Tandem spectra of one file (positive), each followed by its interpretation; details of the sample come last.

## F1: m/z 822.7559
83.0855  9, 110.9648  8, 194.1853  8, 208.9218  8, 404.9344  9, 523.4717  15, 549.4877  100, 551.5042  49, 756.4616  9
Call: Lipid: TG 48:1 (C51H96O6, [M+NH4]+).
Fragment ions: 551.5042 = C35H67O4+ | 549.4877 = C35H65O4+ | 523.4717 = C33H63O4+ | 83.0855 = C6H11+

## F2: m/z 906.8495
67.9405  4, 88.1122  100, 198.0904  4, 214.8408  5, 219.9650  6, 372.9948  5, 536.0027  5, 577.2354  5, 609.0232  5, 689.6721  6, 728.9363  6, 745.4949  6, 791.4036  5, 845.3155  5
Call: The ion is C57H112NO6+. (p = 0.94).

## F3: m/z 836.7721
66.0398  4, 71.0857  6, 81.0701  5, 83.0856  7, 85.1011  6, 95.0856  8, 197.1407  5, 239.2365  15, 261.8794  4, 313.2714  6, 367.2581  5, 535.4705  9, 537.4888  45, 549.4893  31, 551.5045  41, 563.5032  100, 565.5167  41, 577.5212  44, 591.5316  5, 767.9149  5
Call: triacylglycerol; TG 49:1; C52H98O6; [M+NH4]+.
Fragment ions: 577.5212 = C37H69O4+ | 563.5032 = C36H67O4+ | 551.5045 = C35H67O4+ | 549.4893 = C35H65O4+ | 537.4888 = C34H65O4+ | 535.4705 = C34H63O4+ | 239.2365 = C16H31O+ | 95.0856 = C7H11+ | 85.1011 = C6H13+ | 83.0856 = C6H11+ | 81.0701 = C6H9+ | 71.0857 = C5H11+

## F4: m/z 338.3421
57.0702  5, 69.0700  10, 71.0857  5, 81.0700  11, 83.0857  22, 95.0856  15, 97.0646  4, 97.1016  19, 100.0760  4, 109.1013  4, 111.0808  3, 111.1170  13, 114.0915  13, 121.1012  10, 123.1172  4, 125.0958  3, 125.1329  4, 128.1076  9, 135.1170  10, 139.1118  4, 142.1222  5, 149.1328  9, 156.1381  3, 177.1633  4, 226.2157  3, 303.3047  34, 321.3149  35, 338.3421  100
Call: Lipid FA 22:1 amide (C22H43NO, [M+H]+), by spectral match. Class: fatty acid amide.
Fragment ions: 338.3421 = precursor | 321.3149 = C22H41O+ | 303.3047 = C22H39+ | 177.1633 = C13H21+ | 156.1381 = C9H18NO+ | 149.1328 = C11H17+ | 142.1222 = C8H16NO+ | 139.1118 = C9H15O+ | 135.1170 = C10H15+ | 128.1076 = C7H14NO+ | 125.1329 = C9H17+ | 125.0958 = C8H13O+ | 123.1172 = C9H15+ | 121.1012 = C9H13+ | 114.0915 = C6H12NO+ | 111.1170 = C8H15+ | 111.0808 = C7H11O+ | 109.1013 = C8H13+ | 100.0760 = C5H10NO+ | 97.1016 = C7H13+ | 97.0646 = C6H9O+ | 95.0856 = C7H11+ | 83.0857 = C6H11+ | 81.0700 = C6H9+ | 71.0857 = C5H11+ | 69.0700 = C5H9+ | 57.0702 = C4H9+

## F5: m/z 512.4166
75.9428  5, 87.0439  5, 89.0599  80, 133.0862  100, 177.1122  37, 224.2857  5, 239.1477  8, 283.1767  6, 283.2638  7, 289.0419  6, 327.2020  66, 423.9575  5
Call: Ion C26H58NO8+, likely [M+NH4]+ of C26H54O8; structure open. Likely class: Organooxygen compounds. (p = 0.95).
Fragment ions: 327.2020 = C14H31O8+ | 177.1122 = C8H17O4+ | 133.0862 = C6H13O3+ | 89.0599 = C4H9O2+ | 87.0439 = C4H7O2+
Ranked candidates for C26H54O8 [M+NH4]+: Dodecylheptaglycol, CCCCCCCCCCCCOCCOCCOCCOCCOCCOCCOCCO: 0.30 | CCCCCCCCCCC(C)OCCOCCOCCOCCOCCOCCOCCO (in silico): 0.05 | not listed: 0.65

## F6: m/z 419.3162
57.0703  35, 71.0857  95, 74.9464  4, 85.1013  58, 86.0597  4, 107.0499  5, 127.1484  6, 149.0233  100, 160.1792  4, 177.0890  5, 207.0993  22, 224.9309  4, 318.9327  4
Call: The ion is best explained as C26H43O4+.
Fragment ions: 149.0233 = C8H5O3+ | 127.1484 = C9H19+ | 107.0499 = C7H7O+ | 85.1013 = C6H13+ | 71.0857 = C5H11+ | 57.0703 = C4H9+

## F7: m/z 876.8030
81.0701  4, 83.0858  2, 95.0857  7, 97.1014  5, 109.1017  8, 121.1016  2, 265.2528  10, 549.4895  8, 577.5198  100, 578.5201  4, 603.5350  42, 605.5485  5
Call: Lipid: TG 52:2 (C55H102O6, [M+NH4]+).
Fragment ions: 605.5485 = C39H73O4+ | 603.5350 = C39H71O4+ | 577.5198 = C37H69O4+ | 549.4895 = C35H65O4+ | 265.2528 = C18H33O+ | 109.1017 = C8H13+ | 97.1014 = C7H13+ | 95.0857 = C7H11+ | 81.0701 = C6H9+

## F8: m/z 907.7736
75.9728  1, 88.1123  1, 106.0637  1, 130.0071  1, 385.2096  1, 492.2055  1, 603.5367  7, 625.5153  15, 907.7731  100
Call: Unassigned.

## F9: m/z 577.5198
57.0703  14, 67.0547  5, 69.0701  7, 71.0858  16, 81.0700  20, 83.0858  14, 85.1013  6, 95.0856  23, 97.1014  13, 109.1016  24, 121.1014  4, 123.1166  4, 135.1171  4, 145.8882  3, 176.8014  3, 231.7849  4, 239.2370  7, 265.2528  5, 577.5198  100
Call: The ion is C37H69O4+. Likely class: Glycerolipids. (p = 1.00).
Fragment ions: 577.5198 = precursor | 265.2528 = C18H33O+ | 239.2370 = C16H31O+ | 135.1171 = C10H15+ | 123.1166 = C9H15+ | 121.1014 = C9H13+ | 109.1016 = C8H13+ | 97.1014 = C7H13+ | 95.0856 = C7H11+ | 85.1013 = C6H13+ | 83.0858 = C6H11+ | 81.0700 = C6H9+ | 71.0858 = C5H11+ | 69.0701 = C5H9+ | 67.0547 = C5H7+ | 57.0703 = C4H9+

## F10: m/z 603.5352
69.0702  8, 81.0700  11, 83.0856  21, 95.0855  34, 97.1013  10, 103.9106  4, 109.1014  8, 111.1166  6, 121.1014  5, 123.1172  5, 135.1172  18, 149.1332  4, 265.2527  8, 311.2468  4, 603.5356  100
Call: The ion is C39H71O4+. Likely class: Glycerolipids. (p = 1.00).
Fragment ions: 603.5356 = precursor | 265.2527 = C18H33O+ | 149.1332 = C11H17+ | 135.1172 = C10H15+ | 123.1172 = C9H15+ | 121.1014 = C9H13+ | 111.1166 = C8H15+ | 109.1014 = C8H13+ | 97.1013 = C7H13+ | 95.0855 = C7H11+ | 83.0856 = C6H11+ | 81.0700 = C6H9+ | 69.0702 = C5H9+

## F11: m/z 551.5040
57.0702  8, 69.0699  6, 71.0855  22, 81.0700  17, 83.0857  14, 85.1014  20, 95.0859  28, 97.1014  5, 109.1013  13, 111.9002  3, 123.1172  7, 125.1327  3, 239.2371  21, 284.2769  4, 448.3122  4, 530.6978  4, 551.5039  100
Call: The ion is C35H67O4+. Likely class: Glycerolipids. (p = 1.00).
Fragment ions: 551.5039 = precursor | 239.2371 = C16H31O+ | 125.1327 = C9H17+ | 123.1172 = C9H15+ | 109.1013 = C8H13+ | 97.1014 = C7H13+ | 95.0859 = C7H11+ | 85.1014 = C6H13+ | 83.0857 = C6H11+ | 81.0700 = C6H9+ | 71.0855 = C5H11+ | 69.0699 = C5H9+ | 57.0702 = C4H9+

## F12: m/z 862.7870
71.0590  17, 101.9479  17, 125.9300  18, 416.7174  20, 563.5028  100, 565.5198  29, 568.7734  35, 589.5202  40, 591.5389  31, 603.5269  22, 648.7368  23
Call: The ion is C54H104NO6+. Likely class: Glycerolipids. (p = 0.99).
Fragment ions: 648.7368 = C45H94N+ | 589.5202 = C38H69O4+ | 565.5198 = C36H69O4+ | 563.5028 = C36H67O4+

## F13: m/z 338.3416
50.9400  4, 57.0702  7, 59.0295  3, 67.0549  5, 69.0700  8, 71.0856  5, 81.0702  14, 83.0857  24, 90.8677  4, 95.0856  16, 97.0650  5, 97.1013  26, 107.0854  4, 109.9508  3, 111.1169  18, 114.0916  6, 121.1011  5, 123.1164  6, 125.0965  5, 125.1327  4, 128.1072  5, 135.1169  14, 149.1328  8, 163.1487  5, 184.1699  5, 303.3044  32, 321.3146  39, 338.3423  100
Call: Ion C22H44NO+, likely [M+H]+ of C22H43NO; structure open. Likely class: Fatty Acyls. (p = 0.96).
Fragment ions: 338.3423 = precursor | 321.3146 = C22H41O+ | 303.3044 = C22H39+ | 184.1699 = C11H22NO+ | 163.1487 = C12H19+ | 149.1328 = C11H17+ | 135.1169 = C10H15+ | 128.1072 = C7H14NO+ | 125.1327 = C9H17+ | 125.0965 = C8H13O+ | 123.1164 = C9H15+ | 121.1011 = C9H13+ | 114.0916 = C6H12NO+ | 111.1169 = C8H15+ | 107.0854 = C8H11+ | 97.1013 = C7H13+ | 97.0650 = C6H9O+ | 95.0856 = C7H11+ | 83.0857 = C6H11+ | 81.0702 = C6H9+ | 71.0856 = C5H11+ | 69.0700 = C5H9+ | 67.0549 = C5H7+ | 57.0702 = C4H9+

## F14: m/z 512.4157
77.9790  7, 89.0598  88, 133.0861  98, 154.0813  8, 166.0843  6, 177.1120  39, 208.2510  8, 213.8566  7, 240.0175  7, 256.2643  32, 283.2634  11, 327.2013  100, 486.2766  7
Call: The ion is C26H58NO8+. Likely class: Organooxygen compounds. (p = 0.99).
Fragment ions: 327.2013 = C14H31O8+ | 256.2643 = C16H34NO+ | 177.1120 = C8H17O4+ | 133.0861 = C6H13O3+ | 89.0598 = C4H9O2+

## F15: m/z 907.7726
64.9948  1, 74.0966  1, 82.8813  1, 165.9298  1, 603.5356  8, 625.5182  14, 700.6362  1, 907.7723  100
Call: Tentative composition C57H104NaO6+.
Fragment ions: 907.7723 = precursor | 603.5356 = C39H71O4+

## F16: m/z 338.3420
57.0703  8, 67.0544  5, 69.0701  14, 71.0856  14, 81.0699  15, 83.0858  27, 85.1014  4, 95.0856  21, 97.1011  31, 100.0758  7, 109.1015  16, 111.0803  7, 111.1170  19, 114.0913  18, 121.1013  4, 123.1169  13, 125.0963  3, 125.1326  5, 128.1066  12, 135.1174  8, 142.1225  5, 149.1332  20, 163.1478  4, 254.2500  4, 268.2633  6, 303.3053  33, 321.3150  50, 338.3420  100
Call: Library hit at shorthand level: FA 22:1 amide | C22H43NO | [M+H]+. The chain is known only by its carbons and double bonds. Belongs to fatty acid amide.
Fragment ions: 338.3420 = precursor | 321.3150 = C22H41O+ | 303.3053 = C22H39+ | 268.2633 = C17H34NO+ | 163.1478 = C12H19+ | 149.1332 = C11H17+ | 142.1225 = C8H16NO+ | 135.1174 = C10H15+ | 128.1066 = C7H14NO+ | 125.1326 = C9H17+ | 125.0963 = C8H13O+ | 123.1169 = C9H15+ | 121.1013 = C9H13+ | 114.0913 = C6H12NO+ | 111.1170 = C8H15+ | 111.0803 = C7H11O+ | 109.1015 = C8H13+ | 100.0758 = C5H10NO+ | 97.1011 = C7H13+ | 95.0856 = C7H11+ | 85.1014 = C6H13+ | 83.0858 = C6H11+ | 81.0699 = C6H9+ | 71.0856 = C5H11+ | 69.0701 = C5H9+ | 67.0544 = C5H7+ | 57.0703 = C4H9+

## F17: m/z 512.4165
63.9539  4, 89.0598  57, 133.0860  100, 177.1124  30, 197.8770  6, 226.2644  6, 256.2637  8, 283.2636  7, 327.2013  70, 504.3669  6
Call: Ion C26H58NO8+, likely [M+NH4]+ of C26H54O8; structure open. Likely class: Organooxygen compounds. (p = 0.94).
Fragment ions: 327.2013 = C14H31O8+ | 256.2637 = C16H34NO+ | 177.1124 = C8H17O4+ | 133.0860 = C6H13O3+ | 89.0598 = C4H9O2+
Ranked candidates for C26H54O8 [M+NH4]+: Dodecylheptaglycol, CCCCCCCCCCCCOCCOCCOCCOCCOCCOCCOCCO: 0.30 | CCCCCCCCCCC(C)OCCOCCOCCOCCOCCOCCOCCO (in silico): 0.05 | not listed: 0.65

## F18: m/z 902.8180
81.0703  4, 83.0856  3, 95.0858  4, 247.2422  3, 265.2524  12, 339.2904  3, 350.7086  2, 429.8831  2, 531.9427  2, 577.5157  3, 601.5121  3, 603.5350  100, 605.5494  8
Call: [M+NH4]+ of TG 54:3, C57H104O6 (rule-based lipid annotation).
Fragment ions: 605.5494 = C39H73O4+ | 603.5350 = C39H71O4+ | 265.2524 = C18H33O+

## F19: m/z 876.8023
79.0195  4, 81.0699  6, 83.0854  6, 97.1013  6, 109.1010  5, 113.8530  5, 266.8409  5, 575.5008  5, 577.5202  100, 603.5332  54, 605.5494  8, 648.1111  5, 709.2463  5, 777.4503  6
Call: Lipid: TG 52:2 (C55H102O6, [M+NH4]+). Only the total of carbons and double bonds is known.
Fragment ions: 605.5494 = C39H73O4+ | 603.5332 = C39H71O4+ | 577.5202 = C37H69O4+ | 109.1010 = C8H13+ | 97.1013 = C7H13+ | 83.0854 = C6H11+ | 81.0699 = C6H9+

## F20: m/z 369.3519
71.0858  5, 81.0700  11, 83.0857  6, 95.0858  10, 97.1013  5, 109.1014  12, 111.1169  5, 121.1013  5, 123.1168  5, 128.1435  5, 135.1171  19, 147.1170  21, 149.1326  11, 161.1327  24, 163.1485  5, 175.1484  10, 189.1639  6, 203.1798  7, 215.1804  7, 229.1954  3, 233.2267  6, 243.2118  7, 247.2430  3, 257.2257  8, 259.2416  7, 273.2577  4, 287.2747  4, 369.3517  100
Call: The ion is C27H45+. Likely class: Steroids and steroid derivatives. (p = 1.00).
Fragment ions: 369.3517 = precursor | 287.2747 = C21H35+ | 273.2577 = C20H33+ | 259.2416 = C19H31+ | 257.2257 = C19H29+ | 247.2430 = C18H31+ | 243.2118 = C18H27+ | 233.2267 = C17H29+ | 229.1954 = C17H25+ | 215.1804 = C16H23+ | 203.1798 = C15H23+ | 189.1639 = C14H21+ | 175.1484 = C13H19+ | 163.1485 = C12H19+ | 161.1327 = C12H17+ | 149.1326 = C11H17+ | 147.1170 = C11H15+ | 135.1171 = C10H15+ | 123.1168 = C9H15+ | 121.1013 = C9H13+ | 111.1169 = C8H15+ | 109.1014 = C8H13+ | 97.1013 = C7H13+ | 95.0858 = C7H11+ | 83.0857 = C6H11+ | 81.0700 = C6H9+ | 71.0858 = C5H11+

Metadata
Sample origin: Homo sapiens
Instrument: Thermo Q Exactive Orbitrap
Extract: butanol-methanol 1:1
Material: prostate cancer cells
Strain: 22Rv1
Genotype: THEM6 knockout 1 (CRISPR)
Sample: chromatography: Reversed phase; Acquity CSH C18 (100 x 2.1mm, 1.7um); condition: 22rv1_T6_KO1
Title: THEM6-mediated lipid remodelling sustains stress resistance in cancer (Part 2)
